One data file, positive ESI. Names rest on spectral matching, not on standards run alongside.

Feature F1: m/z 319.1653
134.0595:15[C8H8NO+] 148.0757:82[C9H10NO+] 149.0807:14 166.0855:100[C9H12NO2+] 167.0883:6 194.0811:84[C10H12NO3+] 195.0836:10 259.1429:8 273.1590:38[C16H21N2O2+ loss of CH2O2] 274.1594:8 291.1707:17[C16H23N2O3+ loss of CO] 301.1534:68 302.1572:16 319.1643:44[precursor]
-> Ion C17H23N2O4+, likely [M+H]+ of C17H22N2O4; structure open. RT = 3.4 min

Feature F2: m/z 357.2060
121.0644:35[C8H9O+] 135.0804:18[C9H11O+] 147.0807:22[C10H11O+] 173.0965:11[C12H13O+] 177.1272:11[C12H17O+] 203.1424:11[C14H19O+] 225.1267:12[C16H17O+] 253.1588:9[C18H21O+] 265.1581:19[C19H21O+ loss of C3H8O3] 293.1892:27[C21H25O+ loss of CH2O2 + H2O] 311.2010:41[C21H27O2+ loss of CH2O2] 339.1955:100[C22H27O3+ loss of H2O] 340.1994:20 357.2044:10[precursor]
-> Ion formula C22H29O4+; adduct and structure open. Likely class: Steroids and steroid derivatives. RT = 4.1 min

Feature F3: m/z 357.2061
121.0648:32[C8H9O+] 135.0808:17[C9H11O+] 147.0802:21[C10H11O+] 161.0955:10[C11H13O+] 173.0959:12[C12H13O+] 225.1270:11[C16H17O+] 253.1581:12[C18H21O+] 265.1588:24[C19H21O+ loss of C3H8O3] 293.1902:29[C21H25O+ loss of CH2O2 + H2O] 311.2001:38[C21H27O2+ loss of CH2O2] 312.2034:8 339.1950:100[C22H27O3+ loss of H2O] 340.1977:21 357.2044:10[precursor]
-> Ion formula C22H29O4+; adduct and structure open. Likely class: Steroids and steroid derivatives. RT = 4.2 min

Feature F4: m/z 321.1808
83.0863:10[C6H11+] 108.0806:16[C7H10N+] 126.0913:32[C7H12NO+] 136.0761:33[C8H10NO+] 150.0907:55[C9H12NO+] 168.1005:95 169.1059:10 178.0856:47[C10H12NO2+] 196.0971:55[C10H14NO3+] 275.1748:33[C16H23N2O2+ loss of CH2O2] 293.1845:33 303.1701:100[C17H23N2O3+ loss of H2O] 304.1753:11 321.1802:83[precursor]
-> Ion C17H25N2O4+, likely [M+H]+ of C17H24N2O4; structure open. RT = 3.5 min

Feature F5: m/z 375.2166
161.0956:8[C11H13O+] 169.1010:19[C13H13+] 179.1067:7[C11H15O2+] 185.0959:13[C13H13O+] 235.1472:12 269.1900:8[C19H25O+] 293.1895:12[C21H25O+ loss of CH6O4] 311.2006:53[C21H27O2+ loss of CH2O2 + H2O] 312.2041:9 329.2112:100[C21H29O3+ loss of CH2O2] 330.2149:23 357.2058:72[C22H29O4+ loss of H2O] 358.2080:17 375.2168:44[precursor]
-> Ion formula C22H31O5+; adduct and structure open. RT = 3.8 min

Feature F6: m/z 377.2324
169.1007:13[C13H13+] 187.1120:9[C13H15O+] 253.1955:12[C19H25+] 277.1945:11[C21H25+] 295.2049:36[C21H27O+ loss of CH6O4] 313.2166:51[C21H29O2+ loss of CH2O2 + H2O] 314.2211:12 329.2111:13[C21H29O3+ loss of CH4O2] 331.2270:63[C21H31O3+ loss of CH2O2] 332.2302:13 357.2050:12 359.2218:100[C22H31O4+ loss of H2O] 360.2250:26 377.2313:44[precursor]
-> Ion formula C22H33O5+; adduct and structure open. RT = 3.7 min

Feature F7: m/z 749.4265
169.1009:6[C13H13+] 185.0965:5[C13H13O+] 235.1493:5 293.1919:7 311.2006:29[C21H27O2+] 312.2031:5 329.2115:59[C21H29O3+] 330.2141:13 357.2057:51[C22H29O4+] 358.2092:13 359.2193:5 375.2166:100[C22H31O5+] 376.2203:24 377.2296:10
-> Ion formula C44H61O10+; adduct and structure open. RT = 3.8 min

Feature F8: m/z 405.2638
185.1320:12[C14H17+] 195.1151:13 211.1464:15 243.1382:11[C16H19O2+] 305.2253:21[C23H29+] 323.2369:46[C23H31O+ loss of CH6O4] 333.2197:13 351.2317:91[C24H31O2+ loss of 3 H2O] 352.2378:18 369.2423:83[C24H33O3+ loss of 2 H2O] 370.2455:21 387.2524:100[C24H35O4+ loss of H2O] 388.2584:13 405.2669:12[precursor]
-> Formula C24H36O5, ion [M+H]+. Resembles 3a-7,12-diketo-cholanic-acid (CC(CCC(=O)O)C1CCC2C3C(=O)CC4CC(O)CCC4(C)C3CC(=O)C12C) but not peak for peak; possibly an isomer. RT = 4.2 min

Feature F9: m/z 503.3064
87.0439:5[C4H7O2+] 89.0597:77[C4H9O2+ from *CCOCCO] 131.0697:6[C6H11O3+] 133.0858:98[C6H13O3+ from *CCOCCOCCO] 134.0891:6 175.0971:6[C8H15O4+] 177.1116:62[C8H17O4+ from *CCOCCOCCOCCO] 178.1157:4 221.1384:17[C10H21O5+ from *CCOCCOCCOCCOCCO] 265.1652:11[C12H25O6+ from *CCOCCOCCOCCOCCOCCO] 309.1910:7 415.2526:5 459.2801:7 503.3069:100[precursor]
-> C22H46O12, seen as [M+H]+. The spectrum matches undecaethylene glycol, OCCOCCOCCOCCOCCOCCOCCOCCOCCOCCOCCO (MSI level 2). Class: Organic oxygen compounds > Organooxygen compounds. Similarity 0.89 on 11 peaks. RT = 2.8 min

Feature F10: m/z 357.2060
121.0647:36[C8H9O+] 135.0801:16[C9H11O+] 147.0799:19[C10H11O+] 173.0955:8[C12H13O+] 177.1270:8[C12H17O+] 203.1431:8[C14H19O+] 225.1274:10[C16H17O+] 253.1581:9[C18H21O+] 265.1582:18[C19H21O+ loss of C3H8O3] 293.1902:21[C21H25O+ loss of CH2O2 + H2O] 311.2003:35[C21H27O2+ loss of CH2O2] 339.1951:100[C22H27O3+ loss of H2O] 340.1983:21 357.2060:10[precursor]
-> Ion formula C22H29O4+; adduct and structure open. Likely class: Steroids and steroid derivatives. RT = 4.1 min

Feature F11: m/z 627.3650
87.0445:4[C4H7O2+] 89.0574:5 124.0796:5 133.0855:10 168.1022:4 177.1105:6 301.1517:5 325.1772:100[C19H26NaO3+] 326.1800:29 331.6891:4 473.2622:6 473.7624:6 474.2672:4 624.0341:16
-> Ion formula C38H52NaO6+; adduct and structure open. Another ion of the same compound would help confirm this. RT = 4.0 min

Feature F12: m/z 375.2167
169.1008:24[C13H13+] 185.0962:17[C13H13O+] 235.1478:15 293.1890:11[C21H25O+ loss of CH6O4] 295.2054:13[C21H27O+ loss of CH4O4] 311.2012:55[C21H27O2+ loss of CH2O2 + H2O] 313.2162:27[C21H29O2+ loss of CH2O3] 329.2110:100[C21H29O3+ loss of CH2O2] 330.2144:19 331.2273:28[C21H31O3+ loss of CO2] 357.2059:83[C22H29O4+ loss of H2O] 358.2100:17 359.2216:43 375.2176:40[precursor]
-> Ion formula C22H31O5+; adduct and structure open. RT = 3.8 min

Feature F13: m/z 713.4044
121.0641:8[C8H9O+] 135.0783:7 147.0805:12[C10H11O+] 177.1278:7[C12H17O+] 225.1263:9[C16H17O+] 253.1619:6 265.1580:12[C19H21O+] 293.1920:16 311.2008:18[C21H27O2+] 312.2044:6 339.1950:75[C22H27O3+] 340.1971:17 357.2061:100[C22H29O4+] 358.2093:24
-> Ion formula C44H57O8+; adduct and structure open. RT = 4.1 min

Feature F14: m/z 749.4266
169.1017:5[C13H13+] 179.1080:4 185.0964:4 251.1809:4 269.1888:4 293.1923:5 311.2001:14[C21H27O2+] 312.2039:4 329.2107:36[C21H29O3+] 330.2166:10 357.2074:38 358.2060:10 375.2167:100[C22H31O5+] 376.2213:28
-> Ion formula C44H61O10+; adduct and structure open. Likely class: Steroids and steroid derivatives. RT = 3.8 min

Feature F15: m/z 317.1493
152.0663:9 200.0927:12 213.2104:10 214.1083:11 229.1337:100[C14H17N2O+ loss of C3H4O3] 230.1394:16 243.1530:9 257.1273:52 258.1306:11 271.1477:20 289.1542:74[C16H21N2O3+ loss of CO] 299.1354:28 300.1444:12 317.1477:48[precursor]
-> Ion C17H21N2O4+, likely [M+H]+ of C17H20N2O4; structure open. RT = 4.0 min

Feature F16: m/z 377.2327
169.1016:13[C13H13+] 225.1633:11[C17H21+] 237.1642:15 255.1730:23 267.1755:15 285.2212:19[C20H29O+ loss of C2H4O4] 295.2058:36[C21H27O+ loss of CH6O4] 313.2151:59[C21H29O2+ loss of CH2O2 + H2O] 314.2207:13 331.2269:60[C21H31O3+ loss of CH2O2] 341.2102:20[C22H29O3+ loss of 2 H2O] 359.2224:100[C22H31O4+ loss of H2O] 360.2235:19 377.2292:26[precursor]
-> Ion formula C22H33O5+; adduct and structure open. RT = 3.6 min

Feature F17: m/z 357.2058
119.0851:2[C9H11+] 135.0807:4[C9H11O+] 143.0856:2[C11H11+] 147.0803:2[C10H11O+] 147.1163:8[C11H15+] 157.1018:4[C12H13+] 161.0961:8[C11H13O+] 175.1121:7[C12H15O+] 265.1586:2[C19H21O+ loss of C3H8O3] 283.1698:3[C19H23O2+ loss of C3H6O2] 293.1897:3[C21H25O+ loss of CH2O2 + H2O] 311.2007:15[C21H27O2+ loss of CH2O2] 339.1920:6 357.2061:100[precursor]
-> Ion formula C22H29O4+; adduct and structure open. RT = 4.2 min

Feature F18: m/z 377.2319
145.1012:7[C11H13+] 169.1007:15[C13H13+] 171.1169:9[C13H15+] 255.1734:9[C18H23O+] 271.2031:11 295.2046:20[C21H27O+ loss of CH6O4] 313.2155:53[C21H29O2+ loss of CH2O2 + H2O] 314.2180:11 331.2267:53[C21H31O3+ loss of CH2O2] 332.2280:10 341.2087:12 359.2223:100[C22H31O4+ loss of H2O] 360.2252:26 377.2305:40[precursor]
-> Ion C22H33O5+, likely [M+H]+ of C22H32O5; structure open. RT = 3.6 min

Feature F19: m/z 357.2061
121.0639:16[C8H9O+] 157.0991:11 159.1159:18[C12H15+] 161.0953:19[C11H13O+] 169.0992:35 179.1072:12[C11H15O2+] 185.0960:20[C13H13O+] 235.1500:13 293.1872:15 311.2022:64 312.2030:13 329.2106:100[C21H29O3+ loss of CO] 330.2153:20 357.2028:14[precursor]
-> Ion formula C22H29O4+; adduct and structure open. RT = 3.8 min

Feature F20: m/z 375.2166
161.0965:6[C11H13O+] 169.1015:15[C13H13+] 179.1064:7[C11H15O2+] 185.0964:11[C13H13O+] 223.1472:5[C17H19+] 235.1476:10 293.1887:11 311.2003:47[C21H27O2+ loss of CH2O2 + H2O] 312.2051:9 329.2110:100[C21H29O3+ loss of CH2O2] 330.2138:21 357.2056:81[C22H29O4+ loss of H2O] 358.2091:18 375.2162:45[precursor]
-> Ion formula C22H31O5+; adduct and structure open. RT = 3.8 min

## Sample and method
Sample origin: Homo sapiens
Instrument: maXis impact HD
Sample: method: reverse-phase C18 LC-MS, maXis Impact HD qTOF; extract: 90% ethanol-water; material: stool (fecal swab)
Data set: American Gut Phase 1 - Metabolomics
Accession: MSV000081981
